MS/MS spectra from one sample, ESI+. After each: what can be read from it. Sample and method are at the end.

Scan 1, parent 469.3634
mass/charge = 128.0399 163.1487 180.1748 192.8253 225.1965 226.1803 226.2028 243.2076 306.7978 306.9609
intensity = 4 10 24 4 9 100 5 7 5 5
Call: Ion C26H49N2O5+, likely [M+H]+ of C26H48N2O5; structure open. Estimated probability 0.95. Eluted at 5.7 min.
Peaks:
243.2076: C13H27N2O2+
226.1803: C13H24NO2+
225.1965: C13H25N2O+
180.1748: C12H22N+
163.1487: C12H19+

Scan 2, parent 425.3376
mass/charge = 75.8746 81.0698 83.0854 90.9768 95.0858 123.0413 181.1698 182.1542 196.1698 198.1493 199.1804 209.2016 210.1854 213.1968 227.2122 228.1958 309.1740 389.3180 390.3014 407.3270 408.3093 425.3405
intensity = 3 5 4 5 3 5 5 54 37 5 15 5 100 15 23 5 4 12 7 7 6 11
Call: The ion is C24H45N2O4+. Estimated probability 0.91. Eluted at 5.5 min.
Peaks:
425.3405: precursor
408.3093: C24H42NO4+
407.3270: C24H43N2O3+
390.3014: C24H40NO3+
389.3180: C24H41N2O2+
228.1958: C13H26NO2+
227.2122: C13H27N2O+
213.1968: C12H25N2O+
210.1854: C13H24NO+
209.2016: C13H25N2+
199.1804: C11H23N2O+
198.1493: C11H20NO2+
196.1698: C12H22NO+
182.1542: C11H20NO+
181.1698: C11H21N2+
81.0698: C6H9+

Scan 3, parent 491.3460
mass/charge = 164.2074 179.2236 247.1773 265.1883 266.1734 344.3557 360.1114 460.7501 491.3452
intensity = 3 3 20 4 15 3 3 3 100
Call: Ion C26H48N2NaO5+, likely [M+Na]+ of C26H48N2O5; structure open. Estimated probability 0.92. Eluted at 5.7 min.
Peaks:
491.3452: precursor
266.1734: C13H25NNaO3+
265.1883: C13H26N2NaO2+
247.1773: C13H24N2NaO+

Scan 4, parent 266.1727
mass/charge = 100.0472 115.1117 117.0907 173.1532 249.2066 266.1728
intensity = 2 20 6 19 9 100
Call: Ion C13H25NNaO3+, likely [M+Na]+ of C13H25NO3; structure open. Class: Fatty Acyls. This ion alone may not settle the call. Estimated probability 0.92. Eluted at 5.2 min.
Peaks:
266.1728: precursor
173.1532: C10H21O2+
117.0907: C6H13O2+
115.1117: C7H15O+

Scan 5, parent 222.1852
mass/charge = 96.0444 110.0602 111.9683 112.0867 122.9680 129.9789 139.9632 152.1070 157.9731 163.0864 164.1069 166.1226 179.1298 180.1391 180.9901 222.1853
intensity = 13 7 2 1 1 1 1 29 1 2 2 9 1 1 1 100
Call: Ion C14H24NO+, likely [M+H]+ of C14H23NO; structure open. Estimated probability 0.87. Eluted at 6.0 min.
Peaks:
222.1853: precursor
166.1226: C10H16NO+
164.1069: C10H14NO+
152.1070: C9H14NO+
110.0602: C6H8NO+
96.0444: C5H6NO+

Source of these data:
Source given for the study: environmental samples
Instrument: Q Exactive
Study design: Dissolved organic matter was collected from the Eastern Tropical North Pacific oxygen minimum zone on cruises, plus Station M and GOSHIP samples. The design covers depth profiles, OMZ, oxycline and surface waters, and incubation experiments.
Extract: solid phase extraction (PPL), methanol
Method: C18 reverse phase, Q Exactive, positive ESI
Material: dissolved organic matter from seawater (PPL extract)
Title: Lab ETNP 2017 and 2018
MassIVE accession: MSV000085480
